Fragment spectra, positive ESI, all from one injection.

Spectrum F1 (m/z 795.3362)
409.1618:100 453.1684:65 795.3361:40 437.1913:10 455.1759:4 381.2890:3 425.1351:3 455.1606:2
Composition C44H52NaO12+; not identified further. Confidence 0.96. Elutes at 35 s.
Peaks:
  409.1618: C22H26NaO6+
  795.3361: precursor

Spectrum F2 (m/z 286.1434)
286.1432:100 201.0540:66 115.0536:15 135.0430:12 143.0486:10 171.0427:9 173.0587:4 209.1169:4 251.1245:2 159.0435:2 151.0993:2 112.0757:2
Neutral formula C17H19NO3 ([M+H]+); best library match Piperine, SMILES c1(C=CC=CC(=O)N2CCCCC2)ccc2c(c1)OCO2. Elutes at 36 s.
Peaks:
  115.0536: C9H7+ (C8H13NO3 lost)
  143.0486: C10H7O+ (C7H13NO2 lost)
  159.0435: C10H7O2+ (C7H13NO lost)
  201.0540: C12H9O3+ (C5H11N lost)
  286.1432: precursor

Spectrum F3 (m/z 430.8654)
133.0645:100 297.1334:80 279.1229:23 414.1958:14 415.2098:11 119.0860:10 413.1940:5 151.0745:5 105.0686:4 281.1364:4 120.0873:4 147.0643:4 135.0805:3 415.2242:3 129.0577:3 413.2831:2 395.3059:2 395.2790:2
Unassigned. Elutes at 39 s.

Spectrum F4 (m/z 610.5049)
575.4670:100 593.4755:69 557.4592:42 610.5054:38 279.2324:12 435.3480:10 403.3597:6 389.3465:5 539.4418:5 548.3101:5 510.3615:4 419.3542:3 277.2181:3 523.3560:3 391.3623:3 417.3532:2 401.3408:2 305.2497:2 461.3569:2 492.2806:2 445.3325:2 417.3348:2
C36H68NO6+; most likely C36H64O6 as [M+NH4]+. No structure assigned. Confidence 0.97. Elutes at 120 s.
Peaks:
  279.2324: C18H31O2+
  435.3480: C27H47O4+ (C9H21NO2 lost)
  557.4592: C36H61O4+ (2 H2O + NH3 lost)
  575.4670: C36H63O5+ (H2O + NH3 lost)
  593.4755: C36H65O6+ (NH3 lost)
  610.5054: precursor

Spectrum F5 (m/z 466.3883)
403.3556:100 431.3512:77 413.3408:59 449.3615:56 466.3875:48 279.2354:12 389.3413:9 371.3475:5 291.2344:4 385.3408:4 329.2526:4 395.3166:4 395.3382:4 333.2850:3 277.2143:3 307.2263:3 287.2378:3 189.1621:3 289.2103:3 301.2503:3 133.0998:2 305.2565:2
Composition C28H52NO4+; not identified further. Confidence 1.00. Elutes at 121 s.
Peaks:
  389.3413: C26H45O2+ (C2H7NO2 lost)
  403.3556: C27H47O2+ (CH5NO2 lost)
  413.3408: C28H45O2+ (2 H2O + NH3 lost)
  431.3512: C28H47O3+ (H2O + NH3 lost)
  449.3615: C28H49O4+ (NH3 lost)
  466.3875: precursor

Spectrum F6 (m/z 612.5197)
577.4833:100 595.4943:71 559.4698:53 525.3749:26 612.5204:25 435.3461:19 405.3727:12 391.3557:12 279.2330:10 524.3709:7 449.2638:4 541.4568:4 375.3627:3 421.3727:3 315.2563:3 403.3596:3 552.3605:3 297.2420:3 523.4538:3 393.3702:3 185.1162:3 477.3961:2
C36H70NO6+; most likely C36H66O6 as [M+NH4]+. No structure assigned. Confidence 0.86. Elutes at 143 s.
Peaks:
  279.2330: C18H31O2+
  391.3557: C26H47O2+
  405.3727: C27H49O2+
  559.4698: C36H63O4+ (2 H2O + NH3 lost)
  577.4833: C36H65O5+ (H2O + NH3 lost)
  595.4943: C36H67O6+ (NH3 lost)
  612.5204: precursor

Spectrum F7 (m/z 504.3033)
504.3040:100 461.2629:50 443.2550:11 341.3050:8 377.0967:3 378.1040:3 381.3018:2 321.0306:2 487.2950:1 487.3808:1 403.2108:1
LPE 18:0, C23H48NO7P, [M+Na]+ (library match). Branching and the place of the chain on the backbone are not determined. Elutes at 155 s.
Peaks:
  341.3050: C21H41O3+ (C2H7NNaO4P lost)
  443.2550: C21H41NaO6P+ (C2H7NO lost)
  461.2629: C21H43NaO7P+ (C2H5N lost)
  504.3040: precursor

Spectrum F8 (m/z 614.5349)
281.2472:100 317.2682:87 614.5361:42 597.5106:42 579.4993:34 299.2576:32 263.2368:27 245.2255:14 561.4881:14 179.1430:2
C36H72NO6+; most likely C36H68O6 as [M+NH4]+. No structure assigned. Confidence 0.91. Elutes at 176 s.
Peaks:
  245.2255: C18H29+
  263.2368: C18H31O+
  281.2472: C18H33O2+
  299.2576: C18H35O3+
  317.2682: C18H37O4+
  561.4881: C36H65O4+ (2 H2O + NH3 lost)
  579.4993: C36H67O5+ (H2O + NH3 lost)
  597.5106: C36H69O6+ (NH3 lost)
  614.5361: precursor

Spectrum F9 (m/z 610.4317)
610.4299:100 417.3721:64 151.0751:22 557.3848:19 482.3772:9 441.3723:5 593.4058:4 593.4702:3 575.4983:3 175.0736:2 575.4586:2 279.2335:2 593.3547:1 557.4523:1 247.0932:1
C34H60NO8+; most likely C34H56O8 as [M+NH4]+. No structure assigned. Likely class: Prenol lipids. Confidence 0.99. Elutes at 188 s.
Peaks:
  151.0751: C9H11O2+
  417.3721: C28H49O2+ (C6H11NO6 lost)
  441.3723: C30H49O2+ (C4H11NO6 lost)
  482.3772: C32H50O3+•
  557.3848: C34H53O6+ (2 H2O + NH3 lost)
  593.4058: C34H57O8+ (NH3 lost)
  610.4299: precursor
Structure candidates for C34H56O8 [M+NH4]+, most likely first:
  Cc1c(OC2OC(C(=O)O)C(O)C(O)C2O)cc2c(c1C)OC(C)(CCCC(C)CCCC(C)CCCC(C)C)CC2 (in silico), p=0.19
  other, p=0.81

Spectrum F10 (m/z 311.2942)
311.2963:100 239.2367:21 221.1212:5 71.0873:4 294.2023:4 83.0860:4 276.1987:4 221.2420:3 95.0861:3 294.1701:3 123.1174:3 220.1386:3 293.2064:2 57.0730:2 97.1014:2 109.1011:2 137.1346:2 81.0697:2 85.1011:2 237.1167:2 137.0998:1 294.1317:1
Composition C20H39O2+; not identified further. Confidence 0.94. Elutes at 238 s.
Peaks:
  81.0697: C6H9+
  83.0860: C6H11+
  85.1011: C6H13+
  95.0861: C7H11+
  97.1014: C7H13+
  109.1011: C8H13+
  123.1174: C9H15+ (C11H24O2 lost)
  239.2367: C16H31O+ (C4H8O lost)
  311.2963: precursor
Structure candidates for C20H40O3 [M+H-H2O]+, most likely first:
  3-hydroxybutyl hexadecanoate, CCCCCCCCCCCCCCCC(=O)OCCC(C)O, p=0.08
  2-hydroxybutyl hexadecanoate, CCCCCCCCCCCCCCCC(=O)OCC(O)CC, p=0.06
  other, p=0.86

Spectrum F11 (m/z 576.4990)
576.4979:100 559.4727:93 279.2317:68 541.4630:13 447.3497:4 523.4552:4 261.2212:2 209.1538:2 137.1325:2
C36H66NO4+; most likely C36H62O4 as [M+NH4]+. No structure assigned. Likely class: Fatty Acyls. Confidence 0.98. Elutes at 245 s.
Peaks:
  279.2317: C18H31O2+
  541.4630: C36H61O3+ (H2O + NH3 lost)
  559.4727: C36H63O4+ (NH3 lost)
  576.4979: precursor

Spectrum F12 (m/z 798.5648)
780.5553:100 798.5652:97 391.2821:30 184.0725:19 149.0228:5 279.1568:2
C44H81NO9P+; most likely C44H80NO9P as [M+H]+. No structure assigned. Confidence 0.91. Elutes at 275 s.
Peaks:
  149.0228: C8H5O3+
  184.0725: C5H15NO4P+
  780.5553: C44H79NO8P+ (H2O lost)
  798.5652: precursor

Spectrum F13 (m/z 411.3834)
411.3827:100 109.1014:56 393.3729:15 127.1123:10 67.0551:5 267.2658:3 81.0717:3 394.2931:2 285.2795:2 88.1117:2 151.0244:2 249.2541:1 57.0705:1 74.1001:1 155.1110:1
Composition C26H51O3+; not identified further. Confidence 1.00. Elutes at 279 s.
Peaks:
  67.0551: C5H7+
  109.1014: C8H13+
  127.1123: C8H15O+
  393.3729: C26H49O2+ (H2O lost)
  411.3827: precursor

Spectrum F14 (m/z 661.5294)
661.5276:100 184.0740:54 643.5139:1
C36H74N2O6P+; most likely C36H73N2O6P as [M+H]+. No structure assigned. Confidence 0.99. Elutes at 284 s.
Peaks:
  184.0740: C5H15NO4P+
  661.5276: precursor

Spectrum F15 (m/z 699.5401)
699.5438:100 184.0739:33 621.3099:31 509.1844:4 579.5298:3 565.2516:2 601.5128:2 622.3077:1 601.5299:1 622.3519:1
Lipid: SM 34:3;O2 (C39H75N2O6P, [M+H]+). Sum composition; the individual chains are not resolved. Elutes at 285 s.
Peaks:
  184.0739: C5H15NO4P+
  699.5438: precursor

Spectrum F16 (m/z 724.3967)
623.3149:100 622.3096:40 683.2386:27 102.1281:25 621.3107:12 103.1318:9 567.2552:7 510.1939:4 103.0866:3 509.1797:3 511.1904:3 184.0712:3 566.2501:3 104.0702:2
Formula C41H50FN7O4 ([M+H]+), rings plus double bonds: 20. No structure assigned. Elutes at 285 s.
Peaks:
  102.1281: C6H16N+
  510.1939: C29H25FN5O3+
  623.3149: C36H40FN6O3+ (C5H11NO lost)

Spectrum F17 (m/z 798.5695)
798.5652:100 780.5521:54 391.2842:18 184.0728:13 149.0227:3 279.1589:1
C44H81NO9P+; most likely C44H80NO9P as [M+H]+. No structure assigned. Confidence 0.91. Elutes at 301 s.
Peaks:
  149.0227: C8H5O3+
  184.0728: C5H15NO4P+
  391.2842: C24H39O4+
  780.5521: C44H79NO8P+ (H2O lost)
  798.5652: precursor

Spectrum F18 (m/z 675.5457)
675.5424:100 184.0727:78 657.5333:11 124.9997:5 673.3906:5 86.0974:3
sphingomyelin; SM 32:1;O2; C37H75N2O6P; [M+H]+. Elutes at 308 s.
Peaks:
  124.9997: C2H6O4P+
  184.0727: C5H15NO4P+
  657.5333: C37H74N2O5P+ (H2O lost)
  675.5424: precursor

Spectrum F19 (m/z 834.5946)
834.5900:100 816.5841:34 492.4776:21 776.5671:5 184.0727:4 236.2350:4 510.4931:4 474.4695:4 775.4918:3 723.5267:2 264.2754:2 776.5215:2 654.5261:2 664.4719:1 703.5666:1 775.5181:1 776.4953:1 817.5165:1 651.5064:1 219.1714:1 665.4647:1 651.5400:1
C44H84NO13+; most likely C44H83NO13 as [M+H]+. No structure assigned. Confidence 0.97. Elutes at 318 s.
Peaks:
  184.0727: C9H12O4+•
  474.4695: C32H60NO+
  492.4776: C32H62NO2+
  723.5267: C38H75O12+ (C6H9NO lost)
  816.5841: C44H82NO12+ (H2O lost)
  834.5900: precursor

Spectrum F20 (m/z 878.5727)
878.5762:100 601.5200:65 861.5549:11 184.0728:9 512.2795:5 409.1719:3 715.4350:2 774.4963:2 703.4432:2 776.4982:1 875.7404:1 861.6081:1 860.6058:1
[M+NH4]+ of PI 36:3, C45H81O13P (rule-based lipid annotation). Sum composition; the individual chains are not resolved. Elutes at 336 s.
Peaks:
  601.5200: C39H69O4+
  878.5762: precursor

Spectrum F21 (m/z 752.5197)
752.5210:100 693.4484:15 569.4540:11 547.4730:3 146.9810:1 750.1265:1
C40H76NNaO8P+; most likely C40H76NO8P as [M+Na]+. No structure assigned. Confidence 0.98. Elutes at 337 s.
Peaks:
  146.9810: C2H5NaO4P+
  693.4484: C37H67NaO8P+ (C3H9N lost)
  752.5210: precursor

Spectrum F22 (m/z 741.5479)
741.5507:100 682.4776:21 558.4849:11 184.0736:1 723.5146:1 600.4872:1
C39H79N2NaO7P+; most likely C39H79N2O7P as [M+Na]+. No structure assigned. Confidence 0.96. Elutes at 340 s.
Peaks:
  558.4849: C34H65NNaO3+ (C5H14NO4P lost)
  682.4776: C36H70NNaO7P+ (C3H9N lost)
  741.5507: precursor

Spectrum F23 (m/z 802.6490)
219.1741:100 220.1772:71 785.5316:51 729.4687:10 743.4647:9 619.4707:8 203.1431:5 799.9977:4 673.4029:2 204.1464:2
No annotation. Elutes at 340 s.

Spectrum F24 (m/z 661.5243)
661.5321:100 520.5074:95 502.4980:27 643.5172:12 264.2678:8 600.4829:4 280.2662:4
Lipid PE-Cer 34:1;O2 (C36H73N2O6P, [M+H]+); chains and positions are not fixed. Confidence 0.98. Elutes at 362 s.
Peaks:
  264.2678: C18H34N+
  502.4980: C34H64NO+ (C2H10NO5P lost)
  520.5074: C34H66NO2+ (C2H8NO4P lost)
  643.5172: C36H72N2O5P+ (H2O lost)
  661.5321: precursor

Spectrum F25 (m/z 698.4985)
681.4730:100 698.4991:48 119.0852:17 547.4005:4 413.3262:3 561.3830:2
Tentative composition C42H68NO7+. Confidence 0.58. Elutes at 372 s.
Peaks:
  119.0852: C9H11+
  547.4005: C33H55O6+ (C9H13NO lost)
  681.4730: C42H65O7+ (NH3 lost)
  698.4991: precursor

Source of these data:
Run type: pooled QC
Title: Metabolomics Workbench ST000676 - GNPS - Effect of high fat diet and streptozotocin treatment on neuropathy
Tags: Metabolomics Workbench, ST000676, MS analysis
